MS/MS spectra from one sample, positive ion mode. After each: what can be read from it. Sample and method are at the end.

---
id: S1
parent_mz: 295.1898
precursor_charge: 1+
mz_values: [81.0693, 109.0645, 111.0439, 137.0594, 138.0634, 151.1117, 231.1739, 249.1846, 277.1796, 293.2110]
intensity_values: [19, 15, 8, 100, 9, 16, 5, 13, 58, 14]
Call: Ion C17H27O4+, likely [M+H]+ of C17H26O4; structure open. Retention time: 11.5 min.
Peak formulas, by exact mass: 277.1796 = C17H25O3+; 249.1846 = C16H25O2+; 231.1739 = C16H23O+; 151.1117 = C10H15O+; 137.0594 = C8H9O2+; 111.0439 = C6H7O2+; 109.0645 = C7H9O+; 81.0693 = C6H9+

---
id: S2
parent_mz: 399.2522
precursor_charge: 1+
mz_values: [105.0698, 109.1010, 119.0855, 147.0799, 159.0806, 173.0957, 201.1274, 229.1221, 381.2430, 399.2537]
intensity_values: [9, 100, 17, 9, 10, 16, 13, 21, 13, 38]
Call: Ion C25H35O4+, likely [M+H]+ of C25H34O4; structure open. Likely class: Prenol lipids. Retention time: 11.7 min.
Ranked candidates for C25H34O4 [M+H]+: Apo-12a(2)-fucoxanthinal, CC(C=O)=CC=CC=C(C)C=CC=C(C)C(=O)CC12OC1(C)CC(O)CC2(C)C, p=30%; CC(C=O)=CC=CC=C(C)C=CC=C(C)C(O)=CC(=O)C1(C)CC(O)CC1(C)C, p=17%; something else, p=53%
Peak formulas, by exact mass: 399.2537 = C25H35O4+ (precursor); 381.2430 = C25H33O3+; 229.1221 = C15H17O2+; 201.1274 = C14H17O+; 173.0957 = C12H13O+; 159.0806 = C11H11O+; 147.0799 = C10H11O+; 119.0855 = C9H11+; 109.1010 = C8H13+; 105.0698 = C8H9+

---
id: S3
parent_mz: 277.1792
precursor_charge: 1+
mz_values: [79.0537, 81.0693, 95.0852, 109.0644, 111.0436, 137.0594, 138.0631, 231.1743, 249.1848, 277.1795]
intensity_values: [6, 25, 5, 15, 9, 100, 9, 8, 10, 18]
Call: Ion formula C17H25O3+; adduct and structure open. Retention time: 11.7 min.
Peak formulas, by exact mass: 277.1795 = C17H25O3+ (precursor); 249.1848 = C16H25O2+; 231.1743 = C16H23O+; 137.0594 = C8H9O2+; 111.0436 = C6H7O2+; 109.0644 = C7H9O+; 95.0852 = C7H11+; 81.0693 = C6H9+; 79.0537 = C6H7+

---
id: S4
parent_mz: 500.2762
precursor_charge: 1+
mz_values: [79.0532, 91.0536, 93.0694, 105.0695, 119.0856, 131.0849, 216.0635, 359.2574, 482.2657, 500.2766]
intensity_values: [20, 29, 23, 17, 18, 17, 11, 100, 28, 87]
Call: LPE 20:5, C25H42NO7P, [M+H]+; lysophosphatidylethanolamine by its class-specific fragments. Double-bond position and branching are not determined. Retention time: 11.8 min.
Peak formulas, by exact mass: 500.2766 = C25H43NO7P+ (precursor); 482.2657 = C25H41NO6P+; 359.2574 = C23H35O3+; 216.0635 = C5H15NO6P+; 131.0849 = C10H11+; 119.0856 = C9H11+; 105.0695 = C8H9+; 93.0694 = C7H9+; 91.0536 = C7H7+; 79.0532 = C6H7+

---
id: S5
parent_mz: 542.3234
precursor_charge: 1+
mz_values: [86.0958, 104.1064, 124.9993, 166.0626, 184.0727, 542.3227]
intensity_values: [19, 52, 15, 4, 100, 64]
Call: lysophosphatidylcholine; LPC 20:5; C28H48NO7P; [M+H]+. Retention time: 11.8 min.
Peak formulas, by exact mass: 542.3227 = C28H49NO7P+ (precursor); 184.0727 = C5H15NO4P+; 124.9993 = C2H6O4P+; 104.1064 = C5H14NO+; 86.0958 = C5H12N+

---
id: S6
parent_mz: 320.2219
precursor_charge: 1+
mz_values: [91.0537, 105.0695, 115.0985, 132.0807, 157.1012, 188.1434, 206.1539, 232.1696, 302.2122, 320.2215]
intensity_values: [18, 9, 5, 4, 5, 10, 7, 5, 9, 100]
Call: Ion formula C19H30NO3+; adduct and structure open. Retention time: 11.9 min.
Peak formulas, by exact mass: 320.2215 = C19H30NO3+ (precursor); 232.1696 = C15H22NO+; 206.1539 = C13H20NO+; 188.1434 = C13H18N+; 157.1012 = C12H13+; 132.0807 = C9H10N+; 105.0695 = C8H9+; 91.0537 = C7H7+

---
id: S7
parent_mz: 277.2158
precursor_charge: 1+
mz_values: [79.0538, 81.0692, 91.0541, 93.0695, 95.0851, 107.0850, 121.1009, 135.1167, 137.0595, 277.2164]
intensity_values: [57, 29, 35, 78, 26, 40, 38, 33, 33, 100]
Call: Level 3: C18H30O3 | [M+H-H2O]+ | FA 18:3;O or isomer. The places of the oxygens and of any double bond are not determined. Class: fatty acid. Retention time: 12.0 min.
Peak formulas, by exact mass: 277.2164 = C18H29O2+ (precursor); 137.0595 = C8H9O2+; 135.1167 = C10H15+; 121.1009 = C9H13+; 107.0850 = C8H11+; 95.0851 = C7H11+; 93.0695 = C7H9+; 91.0541 = C7H7+; 81.0692 = C6H9+; 79.0538 = C6H7+

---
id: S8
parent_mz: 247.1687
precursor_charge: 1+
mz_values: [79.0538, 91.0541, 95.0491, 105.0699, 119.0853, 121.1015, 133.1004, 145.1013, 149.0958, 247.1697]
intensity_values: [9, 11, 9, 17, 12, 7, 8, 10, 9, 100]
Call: Ion formula C16H23O2+; adduct and structure open. Retention time: 12.2 min.
Peak formulas, by exact mass: 247.1697 = C16H23O2+ (precursor); 149.0958 = C10H13O+; 145.1013 = C11H13+; 133.1004 = C10H13+; 121.1015 = C9H13+; 119.0853 = C9H11+; 105.0699 = C8H9+; 95.0491 = C6H7O+; 91.0541 = C7H7+; 79.0538 = C6H7+

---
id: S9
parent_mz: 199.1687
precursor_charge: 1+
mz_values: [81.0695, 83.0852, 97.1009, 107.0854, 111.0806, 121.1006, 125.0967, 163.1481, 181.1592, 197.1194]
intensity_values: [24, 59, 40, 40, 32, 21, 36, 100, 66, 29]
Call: [M+H]+ of C12H22O2: 5-Dodecanolide, CCCCCCCC1CCCC(=O)O1, or an isomer much like it. Likely class: Lactones. Retention time: 12.2 min.
Ranked candidates for C12H22O2 [M+H]+: 5-Dodecanolide, CCCCCCCC1CCCC(=O)O1, p=40%; gamma-Dodecalactone, CCCCCCCCC1CCC(=O)O1, p=5%; 7-Hexyloxepan-2-one, CCCCCCC1CCCCC(=O)O1, p=5%; something else, p=50%
Peak formulas, by exact mass: 163.1481 = C12H19+; 125.0967 = C8H13O+; 121.1006 = C9H13+; 111.0806 = C7H11O+; 107.0854 = C8H11+; 97.1009 = C7H13+; 83.0852 = C6H11+; 81.0695 = C6H9+

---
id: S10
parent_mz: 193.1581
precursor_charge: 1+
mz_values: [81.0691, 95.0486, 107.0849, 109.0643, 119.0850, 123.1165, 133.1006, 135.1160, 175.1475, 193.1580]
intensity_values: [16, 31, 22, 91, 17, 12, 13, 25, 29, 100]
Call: Ion formula C13H21O+; adduct and structure open. Retention time: 12.2 min.
Ranked candidates for C13H20O [M+H]+: beta-ionone, CC(=O)C=CC1=C(C)CCCC1(C)C, p=11%; pseudoionone, CC(=O)C=CC=C(C)CCC=C(C)C, p=6%; something else, p=83%
Peak formulas, by exact mass: 193.1580 = C13H21O+ (precursor); 175.1475 = C13H19+; 135.1160 = C10H15+; 133.1006 = C10H13+; 123.1165 = C9H15+; 119.0850 = C9H11+; 109.0643 = C7H9O+; 107.0849 = C8H11+; 95.0486 = C6H7O+; 81.0691 = C6H9+

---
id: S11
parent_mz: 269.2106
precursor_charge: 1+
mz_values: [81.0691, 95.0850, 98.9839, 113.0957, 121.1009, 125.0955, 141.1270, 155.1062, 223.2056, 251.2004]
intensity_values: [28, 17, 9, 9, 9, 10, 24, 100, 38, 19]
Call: Ion formula C16H29O3+; adduct and structure open. Retention time: 12.3 min.
Peak formulas, by exact mass: 251.2004 = C16H27O2+; 223.2056 = C15H27O+; 155.1062 = C9H15O2+; 141.1270 = C9H17O+; 125.0955 = C8H13O+; 121.1009 = C9H13+; 113.0957 = C7H13O+; 95.0850 = C7H11+; 81.0691 = C6H9+

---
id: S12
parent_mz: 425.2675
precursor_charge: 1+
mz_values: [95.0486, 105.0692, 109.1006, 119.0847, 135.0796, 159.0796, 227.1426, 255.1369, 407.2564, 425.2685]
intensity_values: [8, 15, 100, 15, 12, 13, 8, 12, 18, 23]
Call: Ion formula C27H37O4+; adduct and structure open. Likely class: Prenol lipids. Retention time: 12.3 min.
Peak formulas, by exact mass: 425.2685 = C27H37O4+ (precursor); 407.2564 = C27H35O3+; 255.1369 = C17H19O2+; 227.1426 = C16H19O+; 159.0796 = C11H11O+; 135.0796 = C9H11O+; 119.0847 = C9H11+; 109.1006 = C8H13+; 105.0692 = C8H9+; 95.0486 = C6H7O+

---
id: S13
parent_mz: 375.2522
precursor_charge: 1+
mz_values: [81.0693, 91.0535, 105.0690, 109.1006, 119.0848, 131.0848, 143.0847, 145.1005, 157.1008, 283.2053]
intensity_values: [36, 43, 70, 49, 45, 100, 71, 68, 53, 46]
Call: Ion formula C23H35O4+; adduct and structure open. Retention time: 12.3 min.
Peak formulas, by exact mass: 283.2053 = C20H27O+; 157.1008 = C12H13+; 145.1005 = C11H13+; 143.0847 = C11H11+; 131.0848 = C10H11+; 119.0848 = C9H11+; 109.1006 = C8H13+; 105.0690 = C8H9+; 91.0535 = C7H7+; 81.0693 = C6H9+

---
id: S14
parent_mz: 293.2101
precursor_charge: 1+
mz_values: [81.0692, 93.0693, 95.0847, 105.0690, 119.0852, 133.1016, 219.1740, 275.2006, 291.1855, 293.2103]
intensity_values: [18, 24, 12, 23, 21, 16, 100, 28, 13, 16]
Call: Ion formula C18H29O3+; adduct and structure open. Retention time: 12.3 min.
Peak formulas, by exact mass: 293.2103 = C18H29O3+ (precursor); 275.2006 = C18H27O2+; 219.1740 = C15H23O+; 133.1016 = C10H13+; 119.0852 = C9H11+; 105.0690 = C8H9+; 95.0847 = C7H11+; 93.0693 = C7H9+; 81.0692 = C6H9+

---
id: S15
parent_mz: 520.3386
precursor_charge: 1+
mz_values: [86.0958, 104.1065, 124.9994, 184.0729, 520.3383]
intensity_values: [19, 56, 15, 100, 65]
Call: Fragments are those of a lysophosphatidylcholine. Mass fits LPC 18:2, C26H50NO7P, as [M+H]+. Double-bond position and branching are not determined. Retention time: 12.4 min.
Peak formulas, by exact mass: 520.3383 = C26H51NO7P+ (precursor); 184.0729 = C5H15NO4P+; 124.9994 = C2H6O4P+; 104.1065 = C5H14NO+; 86.0958 = C5H12N+

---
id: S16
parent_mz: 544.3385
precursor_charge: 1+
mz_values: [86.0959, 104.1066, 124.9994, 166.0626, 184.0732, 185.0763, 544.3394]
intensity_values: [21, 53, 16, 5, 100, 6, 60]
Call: [M+H]+ of LPC 20:4, C28H50NO7P (rule-based lipid annotation). Double-bond position and branching are not determined. Retention time: 12.4 min.
Peak formulas, by exact mass: 544.3394 = C28H51NO7P+ (precursor); 184.0732 = C5H15NO4P+; 166.0626 = C5H13NO3P+; 124.9994 = C2H6O4P+; 104.1066 = C5H14NO+; 86.0959 = C5H12N+

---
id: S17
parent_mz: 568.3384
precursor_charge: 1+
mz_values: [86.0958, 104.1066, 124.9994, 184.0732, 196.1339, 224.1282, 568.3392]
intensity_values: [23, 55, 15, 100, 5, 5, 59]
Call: lysophosphatidylcholine; LPC 22:6; C30H50NO7P; [M+H]+. Retention time: 12.4 min.
Peak formulas, by exact mass: 568.3392 = C30H51NO7P+ (precursor); 224.1282 = C12H18NO3+; 184.0732 = C5H15NO4P+; 124.9994 = C2H6O4P+; 104.1066 = C5H14NO+; 86.0958 = C5H12N+

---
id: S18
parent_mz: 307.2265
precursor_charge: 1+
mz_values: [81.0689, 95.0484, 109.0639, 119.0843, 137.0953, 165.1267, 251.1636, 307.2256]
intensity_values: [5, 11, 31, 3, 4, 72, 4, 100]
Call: Ion formula C19H31O3+; adduct and structure open. Retention time: 12.5 min.
Peak formulas, by exact mass: 307.2256 = C19H31O3+ (precursor); 251.1636 = C15H23O3+; 165.1267 = C11H17O+; 137.0953 = C9H13O+; 109.0639 = C7H9O+; 95.0484 = C6H7O+; 81.0689 = C6H9+

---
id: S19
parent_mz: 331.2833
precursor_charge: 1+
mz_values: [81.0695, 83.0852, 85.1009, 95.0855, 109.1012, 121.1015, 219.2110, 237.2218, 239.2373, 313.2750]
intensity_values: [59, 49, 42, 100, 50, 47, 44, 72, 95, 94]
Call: Ion formula C19H39O4+; adduct and structure open. Retention time: 12.6 min.
Peak formulas, by exact mass: 219.2110 = C16H27+; 121.1015 = C9H13+; 109.1012 = C8H13+; 95.0855 = C7H11+; 85.1009 = C6H13+; 83.0852 = C6H11+; 81.0695 = C6H9+

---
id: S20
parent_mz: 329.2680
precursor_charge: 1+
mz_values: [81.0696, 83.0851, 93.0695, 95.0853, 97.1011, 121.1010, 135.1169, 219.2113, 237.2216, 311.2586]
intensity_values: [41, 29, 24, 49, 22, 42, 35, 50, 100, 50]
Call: Ion formula C19H37O4+; adduct and structure open. Likely class: Glycerolipids. Retention time: 12.6 min.
Peak formulas, by exact mass: 237.2216 = C16H29O+; 135.1169 = C10H15+; 121.1010 = C9H13+; 97.1011 = C7H13+; 95.0853 = C7H11+; 93.0695 = C7H9+; 83.0851 = C6H11+; 81.0696 = C6H9+

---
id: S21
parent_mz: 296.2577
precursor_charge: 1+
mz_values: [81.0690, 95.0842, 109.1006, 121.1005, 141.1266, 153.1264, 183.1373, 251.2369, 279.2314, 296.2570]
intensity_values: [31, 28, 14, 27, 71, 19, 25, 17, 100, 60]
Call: Ion formula C18H34NO2+; adduct and structure open. Retention time: 12.7 min.
Peak formulas, by exact mass: 296.2570 = C18H34NO2+ (precursor); 279.2314 = C18H31O2+; 251.2369 = C17H31O+; 183.1373 = C11H19O2+; 153.1264 = C10H17O+; 141.1266 = C9H17O+; 121.1005 = C9H13+; 109.1006 = C8H13+; 81.0690 = C6H9+

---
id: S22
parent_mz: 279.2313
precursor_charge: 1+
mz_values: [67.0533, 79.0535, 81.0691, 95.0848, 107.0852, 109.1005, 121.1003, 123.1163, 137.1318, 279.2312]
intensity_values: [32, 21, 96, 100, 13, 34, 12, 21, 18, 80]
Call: Ion formula C18H31O2+; adduct and structure open. Likely class: Fatty Acyls. Co-elutes with S21, which gives this ion as a fragment: possibly formed in the source. Retention time: 12.7 min.
Peak formulas, by exact mass: 279.2312 = C18H31O2+ (precursor); 137.1318 = C10H17+; 123.1163 = C9H15+; 121.1003 = C9H13+; 109.1005 = C8H13+; 107.0852 = C8H11+; 95.0848 = C7H11+; 81.0691 = C6H9+; 79.0535 = C6H7+; 67.0533 = C5H7+

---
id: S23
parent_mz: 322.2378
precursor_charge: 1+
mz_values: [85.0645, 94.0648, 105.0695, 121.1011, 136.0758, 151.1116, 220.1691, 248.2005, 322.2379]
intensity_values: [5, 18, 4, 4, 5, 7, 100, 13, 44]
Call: Ion formula C19H32NO3+; adduct and structure open. Retention time: 12.7 min.
Peak formulas, by exact mass: 322.2379 = C19H32NO3+ (precursor); 248.2005 = C16H26NO+; 220.1691 = C14H22NO+; 151.1116 = C10H15O+; 136.0758 = C8H10NO+; 121.1011 = C9H13+; 105.0695 = C8H9+; 94.0648 = C6H8N+; 85.0645 = C5H9O+

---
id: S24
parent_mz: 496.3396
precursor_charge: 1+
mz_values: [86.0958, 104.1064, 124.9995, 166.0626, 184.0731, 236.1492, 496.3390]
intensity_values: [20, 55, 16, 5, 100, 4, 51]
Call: Lipid: LPC 16:0 (C24H50NO7P, [M+H]+). The spectrum gives chain length, not branching or attachment site. Retention time: 12.8 min.
Peak formulas, by exact mass: 496.3390 = C24H51NO7P+ (precursor); 184.0731 = C5H15NO4P+; 166.0626 = C5H13NO3P+; 124.9995 = C2H6O4P+; 104.1064 = C5H14NO+; 86.0958 = C5H12N+

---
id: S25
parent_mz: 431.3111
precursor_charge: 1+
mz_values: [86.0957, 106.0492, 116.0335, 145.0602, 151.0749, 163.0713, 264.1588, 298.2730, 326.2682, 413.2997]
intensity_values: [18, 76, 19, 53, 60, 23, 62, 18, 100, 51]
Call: Ion C22H43N2O6+, likely [M+H]+ of C22H42N2O6; structure open. Likely class: Carboxylic acids and derivatives. Retention time: 12.8 min.
Ranked candidates for C22H42N2O6 [M+H]+: N-3-hydroxy-13-methyl-hexadecanoyl glycyl-serine, CC(C)CCCCCCCCCCCC(O)CC(=O)NCC(=O)NC(CO)C(=O)O, p=46%; CCCCCCCCCCCCCCC(O)CC(=O)NCC(=O)NC(CO)C(=O)O (in silico), p=4%; something else, p=50%
Peak formulas, by exact mass: 413.2997 = C22H41N2O5+; 326.2682 = C19H36NO3+; 298.2730 = C18H36NO2+; 163.0713 = C5H11N2O4+; 151.0749 = C9H11O2+; 145.0602 = C5H9N2O3+; 116.0335 = C4H6NO3+; 106.0492 = C3H8NO3+; 86.0957 = C5H12N+

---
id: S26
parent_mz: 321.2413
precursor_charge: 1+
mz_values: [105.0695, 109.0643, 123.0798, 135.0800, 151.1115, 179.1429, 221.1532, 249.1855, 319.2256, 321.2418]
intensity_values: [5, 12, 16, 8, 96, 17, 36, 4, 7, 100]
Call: Ion formula C20H33O3+; adduct and structure open. Retention time: 12.8 min.
Peak formulas, by exact mass: 321.2418 = C20H33O3+ (precursor); 221.1532 = C14H21O2+; 179.1429 = C12H19O+; 151.1115 = C10H15O+; 135.0800 = C9H11O+; 123.0798 = C8H11O+; 109.0643 = C7H9O+; 105.0695 = C8H9+

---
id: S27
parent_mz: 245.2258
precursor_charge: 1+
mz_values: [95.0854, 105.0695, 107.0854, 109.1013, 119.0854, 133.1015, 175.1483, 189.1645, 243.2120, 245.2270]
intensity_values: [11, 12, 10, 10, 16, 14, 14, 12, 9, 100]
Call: Ion formula C18H29+; adduct and structure open. Retention time: 12.9 min.
Ranked candidates for C18H30O [M+H-H2O]+: octadeca-7,9,12,15-tetraen-6-ol, CCC=CCC=CCC=CC=CC(O)CCCCC, p=30%; octadeca-6,10,12,15-tetraen-9-ol, CCC=CCC=CC=CC(O)CC=CCCCCC, p=19%; octadeca-4,6,9,12-tetraen-3-ol, CCCCCC=CCC=CCC=CC=CC(O)CC, p=8%; octadeca-3,5,9,12-tetraen-7-ol, CCC=CC=CC(O)CC=CCC=CCCCCC, p=4%; something else, p=39%
Peak formulas, by exact mass: 245.2270 = C18H29+ (precursor); 175.1483 = C13H19+; 133.1015 = C10H13+; 119.0854 = C9H11+; 109.1013 = C8H13+; 107.0854 = C8H11+; 105.0695 = C8H9+; 95.0854 = C7H11+

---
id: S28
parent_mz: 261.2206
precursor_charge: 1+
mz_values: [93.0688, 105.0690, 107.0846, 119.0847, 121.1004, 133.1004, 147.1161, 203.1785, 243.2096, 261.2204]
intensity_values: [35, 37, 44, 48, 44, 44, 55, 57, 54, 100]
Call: Ion formula C18H29O+; adduct and structure open. Retention time: 13.0 min.
Peak formulas, by exact mass: 261.2204 = C18H29O+ (precursor); 243.2096 = C18H27+; 203.1785 = C15H23+; 147.1161 = C11H15+; 133.1004 = C10H13+; 121.1004 = C9H13+; 119.0847 = C9H11+; 107.0846 = C8H11+; 105.0690 = C8H9+; 93.0688 = C7H9+

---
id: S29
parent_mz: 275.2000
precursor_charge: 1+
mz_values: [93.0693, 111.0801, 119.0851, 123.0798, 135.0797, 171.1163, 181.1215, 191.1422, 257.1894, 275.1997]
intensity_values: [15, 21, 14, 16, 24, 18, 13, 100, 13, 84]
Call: Ion formula C18H27O2+; adduct and structure open. Retention time: 13.0 min.
Peak formulas, by exact mass: 275.1997 = C18H27O2+ (precursor); 257.1894 = C18H25O+; 191.1422 = C13H19O+; 181.1215 = C11H17O2+; 171.1163 = C13H15+; 135.0797 = C9H11O+; 123.0798 = C8H11O+; 119.0851 = C9H11+; 111.0801 = C7H11O+; 93.0693 = C7H9+

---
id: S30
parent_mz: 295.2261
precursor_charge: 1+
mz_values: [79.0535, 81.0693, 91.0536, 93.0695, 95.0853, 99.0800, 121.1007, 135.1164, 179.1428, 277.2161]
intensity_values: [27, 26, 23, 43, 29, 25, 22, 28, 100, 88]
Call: Ion C18H31O3+, likely [M+H]+ of C18H30O3; structure open. Retention time: 13.0 min.
Peak formulas, by exact mass: 277.2161 = C18H29O2+; 179.1428 = C12H19O+; 135.1164 = C10H15+; 121.1007 = C9H13+; 99.0800 = C6H11O+; 95.0853 = C7H11+; 93.0695 = C7H9+; 91.0536 = C7H7+; 81.0693 = C6H9+; 79.0535 = C6H7+

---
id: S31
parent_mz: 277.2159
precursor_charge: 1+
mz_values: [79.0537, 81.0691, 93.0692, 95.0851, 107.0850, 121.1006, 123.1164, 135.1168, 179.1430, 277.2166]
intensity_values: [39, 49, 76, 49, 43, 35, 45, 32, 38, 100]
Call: Ion formula C18H29O2+; adduct and structure open. Possibly an in-source product of S30. Retention time: 13.0 min.
Peak formulas, by exact mass: 277.2166 = C18H29O2+ (precursor); 179.1430 = C12H19O+; 135.1168 = C10H15+; 123.1164 = C9H15+; 121.1006 = C9H13+; 107.0850 = C8H11+; 95.0851 = C7H11+; 93.0692 = C7H9+; 81.0691 = C6H9+; 79.0537 = C6H7+

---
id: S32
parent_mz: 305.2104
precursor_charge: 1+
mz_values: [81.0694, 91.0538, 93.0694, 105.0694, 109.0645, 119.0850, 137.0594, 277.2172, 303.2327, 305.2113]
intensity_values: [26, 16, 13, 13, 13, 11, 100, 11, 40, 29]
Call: Ion formula C19H29O3+; adduct and structure open. Retention time: 13.1 min.
Peak formulas, by exact mass: 305.2113 = C19H29O3+ (precursor); 137.0594 = C8H9O2+; 119.0850 = C9H11+; 109.0645 = C7H9O+; 105.0694 = C8H9+; 93.0694 = C7H9+; 91.0538 = C7H7+; 81.0694 = C6H9+

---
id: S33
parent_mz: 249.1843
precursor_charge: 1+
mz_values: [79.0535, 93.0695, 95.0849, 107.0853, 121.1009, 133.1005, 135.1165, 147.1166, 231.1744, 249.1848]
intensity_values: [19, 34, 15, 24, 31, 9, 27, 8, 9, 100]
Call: Ion formula C16H25O2+; adduct and structure open. Retention time: 13.1 min.
Peak formulas, by exact mass: 249.1848 = C16H25O2+ (precursor); 231.1744 = C16H23O+; 147.1166 = C11H15+; 135.1165 = C10H15+; 133.1005 = C10H13+; 121.1009 = C9H13+; 107.0853 = C8H11+; 95.0849 = C7H11+; 93.0695 = C7H9+; 79.0535 = C6H7+

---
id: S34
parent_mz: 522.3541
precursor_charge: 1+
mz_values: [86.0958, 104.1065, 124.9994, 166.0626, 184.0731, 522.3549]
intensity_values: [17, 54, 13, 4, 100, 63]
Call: Lipid: LPC 18:1 (C26H52NO7P, [M+H]+). The chain is known only by its carbons and double bonds. Retention time: 13.1 min.
Peak formulas, by exact mass: 522.3549 = C26H53NO7P+ (precursor); 184.0731 = C5H15NO4P+; 124.9994 = C2H6O4P+; 104.1065 = C5H14NO+; 86.0958 = C5H12N+

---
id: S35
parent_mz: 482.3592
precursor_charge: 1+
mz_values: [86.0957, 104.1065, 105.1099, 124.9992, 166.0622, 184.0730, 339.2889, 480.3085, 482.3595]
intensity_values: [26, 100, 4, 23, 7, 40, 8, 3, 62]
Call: Lipid LPC O-16:0 (C24H52NO6P, [M+H]+), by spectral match. The spectrum gives chain length, not branching or attachment site. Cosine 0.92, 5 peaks. Retention time: 13.2 min.
Peak formulas, by exact mass: 482.3595 = C24H53NO6P+ (precursor); 184.0730 = C5H15NO4P+; 166.0622 = C5H13NO3P+; 124.9992 = C2H6O4P+; 104.1065 = C5H14NO+; 86.0957 = C5H12N+

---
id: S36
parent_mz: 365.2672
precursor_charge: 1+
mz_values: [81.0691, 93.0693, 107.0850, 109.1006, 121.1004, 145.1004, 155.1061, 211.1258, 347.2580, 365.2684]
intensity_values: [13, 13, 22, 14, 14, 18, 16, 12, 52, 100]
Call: Ion formula C22H37O4+; adduct and structure open. Retention time: 13.2 min.
Peak formulas, by exact mass: 365.2684 = C22H37O4+ (precursor); 347.2580 = C22H35O3+; 155.1061 = C9H15O2+; 145.1004 = C11H13+; 121.1004 = C9H13+; 109.1006 = C8H13+; 107.0850 = C8H11+; 93.0693 = C7H9+; 81.0691 = C6H9+

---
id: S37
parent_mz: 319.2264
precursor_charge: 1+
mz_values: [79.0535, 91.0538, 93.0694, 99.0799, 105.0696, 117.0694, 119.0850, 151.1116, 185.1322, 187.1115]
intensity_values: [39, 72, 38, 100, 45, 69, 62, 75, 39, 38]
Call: Ion formula C20H31O3+; adduct and structure open. Retention time: 13.2 min.
Peak formulas, by exact mass: 187.1115 = C13H15O+; 185.1322 = C14H17+; 151.1116 = C10H15O+; 119.0850 = C9H11+; 117.0694 = C9H9+; 105.0696 = C8H9+; 99.0799 = C6H11O+; 93.0694 = C7H9+; 91.0538 = C7H7+; 79.0535 = C6H7+

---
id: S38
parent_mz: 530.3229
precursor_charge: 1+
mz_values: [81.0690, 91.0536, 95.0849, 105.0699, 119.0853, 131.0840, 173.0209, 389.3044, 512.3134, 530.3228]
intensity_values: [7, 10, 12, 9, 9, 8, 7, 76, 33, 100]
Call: Fragments are those of a lysophosphatidylethanolamine. Mass fits LPE 22:4, C27H48NO7P, as [M+H]+. The chain is known only by its carbons and double bonds. Retention time: 13.4 min.
Peak formulas, by exact mass: 530.3228 = C27H49NO7P+ (precursor); 512.3134 = C27H47NO6P+; 389.3044 = C25H41O3+; 173.0209 = C3H10O6P+; 119.0853 = C9H11+; 105.0699 = C8H9+; 95.0849 = C7H11+; 91.0536 = C7H7+; 81.0690 = C6H9+

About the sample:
Sample origin: Dichothrix
Acquired on: impact II
Preparation in this study: Organic extracts (MeOH; BuOH and EtOAc fractions of Dichothrix) analyzed by LC-MS/MS on a Bruker impact II.
Sample: extract: ethyl acetate
Project: Sea Urchin Feeding studies
Keywords: cyanobacteria, algae, sea urchin, molassamide, dictyol B
